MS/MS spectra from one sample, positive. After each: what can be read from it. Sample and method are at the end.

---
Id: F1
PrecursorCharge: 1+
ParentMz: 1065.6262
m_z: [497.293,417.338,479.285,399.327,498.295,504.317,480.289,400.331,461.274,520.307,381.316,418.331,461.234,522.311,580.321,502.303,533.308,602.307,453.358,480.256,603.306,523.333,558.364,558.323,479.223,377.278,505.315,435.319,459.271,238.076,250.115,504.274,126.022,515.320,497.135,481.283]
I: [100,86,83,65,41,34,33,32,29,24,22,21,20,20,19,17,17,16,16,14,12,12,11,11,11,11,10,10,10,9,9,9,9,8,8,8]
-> Ion formula C54H97O16S2+; adduct and structure open. This ion alone may not settle the call. (p = 0.95). Retention 287 s.

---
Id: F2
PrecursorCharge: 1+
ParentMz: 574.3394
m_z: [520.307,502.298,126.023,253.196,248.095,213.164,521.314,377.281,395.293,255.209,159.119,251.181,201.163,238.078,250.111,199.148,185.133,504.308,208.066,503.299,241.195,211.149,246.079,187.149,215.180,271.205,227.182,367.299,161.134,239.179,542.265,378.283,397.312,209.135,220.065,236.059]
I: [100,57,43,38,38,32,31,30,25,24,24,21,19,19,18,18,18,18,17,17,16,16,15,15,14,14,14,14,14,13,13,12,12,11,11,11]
ann: ["C29H46NO5S+ (3 H2O lost)","C29H44NO4S+ (H8O4 lost)","C2H8NO3S+",null,"C10H18NO4S+","C16H21+","C26H49O8S+ (C3H3N lost)","C27H37O+ (C2H15NO7S lost)",null,"C19H27+","C9H19S+",null,"C15H21+",null,"C10H20NO4S+","C15H19+","C14H17+",null,null,null,"C18H25+","C16H19+",null,"C14H19+",null,null,"C14H27S+",null,"C12H17+","C18H23+",null,null,null,null,null,"C8H14NO5S+"]
-> [M+H]+ of C29H51NO8S; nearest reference CC(CCC(O)C(C)C(=O)NCCS(=O)(=O)O)C1CCC2C3C(O)CC4CC(O)CCC4(C)C3CC(O)C12C, or a close isomer. Retention 267 s.

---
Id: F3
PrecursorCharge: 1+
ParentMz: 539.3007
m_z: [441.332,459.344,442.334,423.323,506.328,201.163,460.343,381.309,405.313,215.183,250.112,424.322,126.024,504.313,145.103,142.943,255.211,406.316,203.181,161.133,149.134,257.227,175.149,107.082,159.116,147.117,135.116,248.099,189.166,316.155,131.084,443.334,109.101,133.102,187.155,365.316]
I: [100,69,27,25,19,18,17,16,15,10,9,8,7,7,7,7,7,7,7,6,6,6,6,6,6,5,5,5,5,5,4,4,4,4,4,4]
ann: ["C27H46NaO3+ (H2O4S lost)","C27H48NaO4+ (SO3 lost)",null,"C24H48NaO2S+ (C3O5 lost)",null,"C15H21+",null,"C25H42NaO+ (C2H6O6S lost)","C24H46NaOS+ (C3H2O6 lost)","C13H27S+",null,null,null,null,null,null,"C19H27+",null,null,"C12H17+",null,"C19H29+","C13H19+",null,"C12H15+","C11H15+","C10H15+",null,"C11H25S+",null,null,null,"C8H13+","C10H13+",null,null]
-> Ion C27H48NaO7S+, likely [M+Na]+ of C27H48O7S; structure open. Class: Steroids and steroid derivatives. (p = 0.91). Retention 330 s.
Candidates for C27H48O7S [M+Na]+, with the chance of each: CC(C)C(CCC(C)C1CC(O)C2C3CC(O)C4CC(O)CCC4(C)C3CCC12C)OS(=O)(=O)O (7%); CC(C)C(CCC(C)C1CCC2C3C(O)CC4CC(O)CCC4(C)C3CC(O)C12C)OS(=O)(=O)O (in silico) (3%); something else (90%)

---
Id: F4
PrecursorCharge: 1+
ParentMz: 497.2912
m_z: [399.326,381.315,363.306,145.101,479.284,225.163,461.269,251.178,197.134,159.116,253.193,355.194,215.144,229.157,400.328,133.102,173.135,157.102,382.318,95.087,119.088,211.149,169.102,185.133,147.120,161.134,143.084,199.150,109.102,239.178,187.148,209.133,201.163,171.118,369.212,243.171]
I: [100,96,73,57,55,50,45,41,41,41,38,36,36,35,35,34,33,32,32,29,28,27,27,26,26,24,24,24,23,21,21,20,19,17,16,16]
ann: ["C27H43O2+ (H2O4S lost)","C24H45OS+ (C3O5 lost)",null,"C11H13+","C27H43O5S+ (H2O lost)","C17H21+","C27H41O4S+ (2 H2O lost)","C19H23+","C15H17+","C12H15+","C19H25+","C19H31O4S+ (C8H14O2 lost)","C15H19O+","C16H21O+",null,"C10H13+","C10H21S+","C12H13+",null,"C7H11+","C6H15S+",null,"C13H13+","C14H17+","C8H19S+",null,"C11H11+","C12H23S+","C8H13+","C18H23+","C14H19+","C16H17+","C15H21+","C10H19S+",null,null]
-> Ion formula C27H45O6S+; adduct and structure open. Class: Steroids and steroid derivatives. (p = 1.00). Retention 284 s.

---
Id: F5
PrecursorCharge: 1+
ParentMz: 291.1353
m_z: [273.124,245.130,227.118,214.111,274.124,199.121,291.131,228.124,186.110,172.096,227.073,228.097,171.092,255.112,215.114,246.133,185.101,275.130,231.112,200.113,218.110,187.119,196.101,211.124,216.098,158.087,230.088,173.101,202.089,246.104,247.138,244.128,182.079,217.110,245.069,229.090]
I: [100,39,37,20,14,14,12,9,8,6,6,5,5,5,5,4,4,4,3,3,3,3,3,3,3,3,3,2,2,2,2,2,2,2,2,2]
ann: ["C15H17N2O3+ (H2O lost)","C14H17N2O2+ (CH2O2 lost)","C14H15N2O+ (CH2O2 + H2O lost)",null,null,null,"C15H19N2O4+ (precursor)",null,null,"C8H14NO3+ (C7H5NO lost)",null,null,"C11H11N2+ (C4H8O4 lost)","C15H15N2O2+ (2 H2O lost)",null,null,null,null,null,null,null,null,null,null,null,null,null,null,null,null,null,null,null,null,null,null]
-> Ion C15H19N2O4+, likely [M+H]+ of C15H18N2O4; structure open. (p = 0.90). Retention 101 s.

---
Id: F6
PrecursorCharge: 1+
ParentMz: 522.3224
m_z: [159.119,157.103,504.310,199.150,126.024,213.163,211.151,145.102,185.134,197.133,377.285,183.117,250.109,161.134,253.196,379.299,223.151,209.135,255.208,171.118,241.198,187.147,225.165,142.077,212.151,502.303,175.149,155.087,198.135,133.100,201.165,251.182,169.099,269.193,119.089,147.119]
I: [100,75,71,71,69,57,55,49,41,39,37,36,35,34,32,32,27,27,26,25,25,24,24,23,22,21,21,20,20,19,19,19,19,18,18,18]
ann: ["C9H19S+","C9H17S+","C29H46NO4S+ (H2O lost)","C12H23S+",null,"C16H21+","C13H23S+","C11H13+",null,"C15H17+",null,"C14H15+",null,"C12H17+",null,null,"C14H23S+","C13H21S+","C19H27+","C13H15+","C15H29S+","C14H19+",null,null,null,null,"C13H19+","C9H15S+",null,"C10H13+",null,"C16H27S+",null,"C16H29OS+","C6H15S+","C8H19S+"]
-> Ion formula C29H48NO5S+; adduct and structure open. Class: Steroids and steroid derivatives. (p = 0.94). Retention 296 s.

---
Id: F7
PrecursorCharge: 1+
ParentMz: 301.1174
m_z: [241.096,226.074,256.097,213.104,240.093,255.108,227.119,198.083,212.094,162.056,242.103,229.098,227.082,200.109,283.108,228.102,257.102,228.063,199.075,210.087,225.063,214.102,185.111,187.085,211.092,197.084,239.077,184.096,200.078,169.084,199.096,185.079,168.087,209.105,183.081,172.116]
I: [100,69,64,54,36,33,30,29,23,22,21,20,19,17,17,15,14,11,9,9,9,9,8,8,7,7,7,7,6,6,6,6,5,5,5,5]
ann: ["C14H13N2O2+ (C2H4O2 lost)",null,"C15H14NO3+ (CH3NO lost)","C13H13N2O+ (C3H4O3 lost)",null,null,"C14H15N2O+ (C2H2O3 lost)",null,null,"C9H8NO2+ (C7H9NO2 lost)",null,"C13H13N2O2+ (C3H4O2 lost)","C13H11N2O2+ (C3H6O2 lost)",null,"C16H15N2O3+ (H2O lost)","C14H14NO2+ (C2H3NO2 lost)",null,null,"C13H11O2+ (C3H6N2O2 lost)",null,"C13H9N2O2+ (C3H8O2 lost)",null,null,"C11H11N2O+ (C5H6O3 lost)",null,null,null,null,null,"C9H13O3+ (C7H4N2O lost)",null,"C9H13O4+ (C7H4N2 lost)",null,"C14H13N2+ (C2H4O4 lost)","C13H11O+ (C3H6N2O3 lost)",null]
-> Ion formula C16H17N2O4+; adduct and structure open. (p = 0.91). Retention 198 s.

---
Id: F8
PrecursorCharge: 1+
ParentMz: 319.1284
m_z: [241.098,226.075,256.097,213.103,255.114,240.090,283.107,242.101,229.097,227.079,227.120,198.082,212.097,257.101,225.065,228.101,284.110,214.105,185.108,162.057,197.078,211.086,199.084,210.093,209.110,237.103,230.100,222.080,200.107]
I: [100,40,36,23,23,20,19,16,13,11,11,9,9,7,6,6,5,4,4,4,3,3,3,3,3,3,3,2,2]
ann: ["C14H13N2O2+ (C2H6O3 lost)",null,"C15H14NO3+ (CH5NO2 lost)","C13H13N2O+ (C3H6O4 lost)","C15H15N2O2+ (CH2O2 + H2O lost)",null,"C16H15N2O3+ (2 H2O lost)",null,"C13H13N2O2+ (C3H6O3 lost)",null,null,null,null,null,"C13H9N2O2+ (C3H10O3 lost)","C14H14NO2+ (C2H5NO3 lost)",null,null,"C12H13N2+ (C4H6O5 lost)",null,null,null,null,null,null,null,null,null,null]
-> Ion C16H19N2O5+, likely [M+H]+ of C16H18N2O5; structure open. (p = 0.94). Retention 199 s.
Candidates for C16H18N2O5 [M+H]+, with the chance of each: C=CC1=C(C)C(O)(C=C2NC(=O)C(CCC(=O)O)=C2C)NC1=O (10%); C=CC1=C(C)C(=O)NC1(O)C=C1NC(=O)C(CCC(=O)O)=C1C (8%); C=CC1=C(C)C(=O)NC1=CC1(O)NC(=O)C(CCC(=O)O)=C1C (5%); something else (77%)

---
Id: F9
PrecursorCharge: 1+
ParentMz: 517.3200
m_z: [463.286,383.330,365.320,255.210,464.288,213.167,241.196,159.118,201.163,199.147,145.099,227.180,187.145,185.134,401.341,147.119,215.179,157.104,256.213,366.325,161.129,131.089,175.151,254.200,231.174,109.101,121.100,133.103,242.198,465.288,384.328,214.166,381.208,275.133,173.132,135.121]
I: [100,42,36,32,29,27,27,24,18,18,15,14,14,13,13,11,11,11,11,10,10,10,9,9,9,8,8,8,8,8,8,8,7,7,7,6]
ann: ["C27H43O4S+ (3 H2O lost)","C24H47OS+ (C3H2O6 lost)","C24H45S+ (C3H4O7 lost)","C19H27+",null,"C13H25S+","C18H25+","C12H15+","C15H21+","C15H19+",null,null,null,null,"C24H49O2S+ (C3O5 lost)","C8H19S+","C16H23+","C9H17S+",null,null,null,"C7H15S+","C10H23S+",null,null,"C8H13+","C9H13+","C7H17S+",null,null,null,null,null,null,"C13H17+",null]
-> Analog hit: 5beta-Cholestane-3alpha,7alpha,12alpha,26-tetrol | CC(CO)CCCC(C)C1CCC2C3C(O)CC4CC(O)CCC4(C)C3CC(O)C12C | [M+H]+ | delta +79.9568 | +O3S. So [M+H]+ of C27H48O7S. Treat the relationship as a lead only. Retention 329 s.

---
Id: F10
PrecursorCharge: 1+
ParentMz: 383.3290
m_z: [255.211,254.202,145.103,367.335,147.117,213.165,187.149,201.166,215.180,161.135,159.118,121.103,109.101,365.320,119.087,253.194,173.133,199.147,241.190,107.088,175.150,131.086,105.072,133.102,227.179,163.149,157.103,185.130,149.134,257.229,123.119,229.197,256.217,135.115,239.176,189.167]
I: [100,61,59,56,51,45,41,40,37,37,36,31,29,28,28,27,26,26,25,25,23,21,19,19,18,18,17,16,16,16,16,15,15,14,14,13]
ann: ["C19H27+ (C8H16O lost)",null,null,null,"C11H15+","C16H21+ (C11H22O lost)","C14H19+ (C13H24O lost)",null,"C16H23+ (C11H20O lost)",null,"C12H15+",null,"C8H13+","C27H41+ (H2O lost)",null,"C19H25+ (C8H18O lost)","C13H17+","C15H19+ (C12H24O lost)",null,null,null,"C10H11+",null,"C10H13+","C17H23+ (C10H20O lost)",null,null,null,null,null,null,null,null,"C10H15+",null,null]
-> Ion formula C27H43O+; adduct and structure open. Class: Steroids and steroid derivatives. (p = 1.00). Retention 339 s.

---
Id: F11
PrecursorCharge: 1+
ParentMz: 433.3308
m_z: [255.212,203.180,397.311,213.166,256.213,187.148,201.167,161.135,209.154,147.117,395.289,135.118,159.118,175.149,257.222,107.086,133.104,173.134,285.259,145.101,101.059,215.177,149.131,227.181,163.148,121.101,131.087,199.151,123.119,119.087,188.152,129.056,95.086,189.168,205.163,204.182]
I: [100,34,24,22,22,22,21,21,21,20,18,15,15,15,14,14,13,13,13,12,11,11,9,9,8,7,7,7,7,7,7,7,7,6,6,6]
ann: ["C19H27+ (C8H18O4 lost)","C15H23+","C27H41O2+ (2 H2O lost)",null,null,"C14H19+",null,null,"C13H21O2+","C11H15+",null,"C10H15+","C12H15+","C13H19+",null,"C8H11+",null,"C13H17+","C21H33+ (C6H12O4 lost)","C11H13+","C5H9O2+",null,"C11H17+","C17H23+","C12H19+","C9H13+",null,null,null,null,null,"C6H9O3+","C7H11+",null,null,null]
-> Ion formula C27H45O4+; adduct and structure open. (p = 0.99). Retention 319 s.

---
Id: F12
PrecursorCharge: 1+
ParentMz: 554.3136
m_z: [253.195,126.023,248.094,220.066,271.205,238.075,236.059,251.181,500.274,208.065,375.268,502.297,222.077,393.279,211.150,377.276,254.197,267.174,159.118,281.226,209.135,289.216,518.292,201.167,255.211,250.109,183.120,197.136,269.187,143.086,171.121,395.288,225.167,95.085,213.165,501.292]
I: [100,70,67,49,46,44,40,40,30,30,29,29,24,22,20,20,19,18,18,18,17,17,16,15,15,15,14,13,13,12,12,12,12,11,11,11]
ann: ["C19H25+","C2H8NO3S+","C10H18NO4S+",null,"C19H27O+","C8H16NO5S+","C8H14NO5S+",null,null,"C7H14NO4S+",null,null,"C11H12NO4+",null,null,null,null,"C19H23O+","C12H15+","C21H29+","C13H21S+","C19H29O2+","C29H44NO5S+ (2 H2O lost)","C12H25S+","C19H27+",null,"C11H19S+","C12H21S+","C19H25O+","C11H11+","C10H19S+",null,"C14H25S+","C7H11+",null,null]
-> Ion formula C29H48NO7S+; adduct and structure open. (p = 0.98). Retention 257 s.

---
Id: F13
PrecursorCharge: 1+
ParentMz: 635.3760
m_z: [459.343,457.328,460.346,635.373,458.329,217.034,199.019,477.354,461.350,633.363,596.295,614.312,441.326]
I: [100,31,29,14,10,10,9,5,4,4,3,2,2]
ann: ["C27H48NaO4+ (C6H8O6 lost)",null,null,"C33H56NaO10+ (precursor)",null,"C8H9O7+",null,null,null,null,null,null,null]
-> Ion C33H56NaO10+, likely [M+Na]+ of C33H56O10; structure open. Class: Steroids and steroid derivatives. (p = 0.91). Retention 308 s.
Candidates for C33H56O10 [M+Na]+, with the chance of each: cholestane-3,7,12,25-tetrol-3-glucuronide, CC(CCCC(C)(C)O)C1CCC2C3C(O)CC4CC(OC5OC(C(=O)O)C(O)C(O)C5O)CCC4(C)C3CC(O)C12C (17%); CC(C)CC(CC(C)C1CCC2C3C(O)CC4CC(O)CCC4(C)C3CC(O)C12C)OC1OC(C(=O)O)C(O)C(O)C1O (3%); something else (80%)

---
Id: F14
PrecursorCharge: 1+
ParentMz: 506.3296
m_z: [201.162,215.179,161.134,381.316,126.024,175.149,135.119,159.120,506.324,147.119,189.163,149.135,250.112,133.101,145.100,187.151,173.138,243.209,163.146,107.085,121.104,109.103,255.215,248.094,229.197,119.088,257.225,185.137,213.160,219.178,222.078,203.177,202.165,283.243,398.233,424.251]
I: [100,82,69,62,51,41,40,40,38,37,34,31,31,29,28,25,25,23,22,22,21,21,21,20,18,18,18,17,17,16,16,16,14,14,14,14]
ann: ["C15H21+","C16H23+",null,null,null,null,null,"C9H19S+","C29H48NO4S+ (precursor)","C8H19S+","C14H21+",null,"C10H20NO4S+","C10H13+","C11H13+","C11H23S+",null,"C18H27+","C12H19+","C8H11+",null,null,"C16H31S+",null,null,"C6H15S+","C19H29+","C11H21S+",null,"C12H27OS+","C8H16NO4S+","C15H23+",null,null,"C21H36NO4S+ (C8H12 lost)","C23H38NO4S+ (C6H10 lost)"]
-> Ion formula C29H48NO4S+; adduct and structure open. Class: Steroids and steroid derivatives. (p = 1.00). Retention 326 s.

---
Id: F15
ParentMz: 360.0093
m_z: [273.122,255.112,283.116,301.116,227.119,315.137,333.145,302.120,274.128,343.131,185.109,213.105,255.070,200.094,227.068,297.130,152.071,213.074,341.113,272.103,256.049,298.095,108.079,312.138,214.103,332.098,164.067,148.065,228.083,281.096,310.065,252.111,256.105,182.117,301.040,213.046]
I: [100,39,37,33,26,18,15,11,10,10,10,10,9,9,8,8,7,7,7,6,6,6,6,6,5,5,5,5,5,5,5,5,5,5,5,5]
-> No annotation. Retention 183 s.

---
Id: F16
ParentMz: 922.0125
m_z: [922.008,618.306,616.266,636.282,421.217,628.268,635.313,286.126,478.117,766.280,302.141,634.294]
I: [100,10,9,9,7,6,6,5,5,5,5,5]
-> No confident match or formula. Retention 238 s.

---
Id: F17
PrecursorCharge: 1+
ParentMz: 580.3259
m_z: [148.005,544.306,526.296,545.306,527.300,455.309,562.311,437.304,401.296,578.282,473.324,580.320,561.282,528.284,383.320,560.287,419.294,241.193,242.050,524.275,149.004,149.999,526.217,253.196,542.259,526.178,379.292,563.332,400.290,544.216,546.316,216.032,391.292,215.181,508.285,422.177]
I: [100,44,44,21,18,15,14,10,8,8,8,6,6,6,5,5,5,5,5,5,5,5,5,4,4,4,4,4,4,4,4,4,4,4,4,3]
ann: [null,null,null,null,null,"C27H44NaO4+ (C2H7NO3S lost)","C29H49NNaO6S+ (H2O lost)",null,null,null,null,null,null,null,null,null,null,null,"C10H12NO4S+",null,null,"C5H5NNaOS+",null,null,null,null,null,null,null,null,null,null,null,null,null,null]
-> Ion C29H51NNaO7S+, likely [M+Na]+ of C29H51NO7S; structure open. Class: Steroids and steroid derivatives. (p = 0.93). Retention 308 s.
Candidates for C29H51NO7S [M+Na]+, with the chance of each: CC(CCCC(C)C1CCC2C3C(O)CC4CC(O)CCC4(C)C3CC(O)C12C)C(=O)NCCS(=O)(=O)O (30%); something else (70%)

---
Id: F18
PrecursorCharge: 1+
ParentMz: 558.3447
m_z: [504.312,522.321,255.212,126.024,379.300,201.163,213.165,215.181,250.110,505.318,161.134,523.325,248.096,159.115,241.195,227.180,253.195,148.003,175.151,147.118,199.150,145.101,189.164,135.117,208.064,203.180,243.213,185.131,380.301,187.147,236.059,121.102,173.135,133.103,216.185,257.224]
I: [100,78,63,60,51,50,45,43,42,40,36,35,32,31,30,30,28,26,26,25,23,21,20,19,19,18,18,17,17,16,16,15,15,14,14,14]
ann: ["C29H46NO4S+ (3 H2O lost)","C29H48NO5S+ (2 H2O lost)",null,null,null,"C15H21+",null,"C13H27S+","C10H20NO4S+",null,"C9H21S+",null,"C10H18NO4S+",null,"C18H25+","C17H23+","C19H25+",null,"C10H23S+","C11H15+","C12H23S+","C11H13+","C14H21+","C10H15+",null,"C15H23+","C15H31S+","C14H17+",null,"C14H19+","C8H14NO5S+",null,"C10H21S+","C7H17S+",null,"C19H29+"]
-> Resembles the [M+H-H2O]+ spectrum of a known compound (CC(CCC(O)C(C)C(=O)NCCS(=O)(=O)O)C1CCC2C3C(O)CC4CC(O)CCC4(C)C3CC(O)C12C, m/z 556.3303); the precursor differs by +H2. Ion formula C29H52NO7S+. The link is tentative. Retention 307 s.

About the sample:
Source given for the study: animalia
Mass spectrometer: maXis
Preparation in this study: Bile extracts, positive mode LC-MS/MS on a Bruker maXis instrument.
Material: bile
Method: positive mode LC-MS/MS, maXis
Title: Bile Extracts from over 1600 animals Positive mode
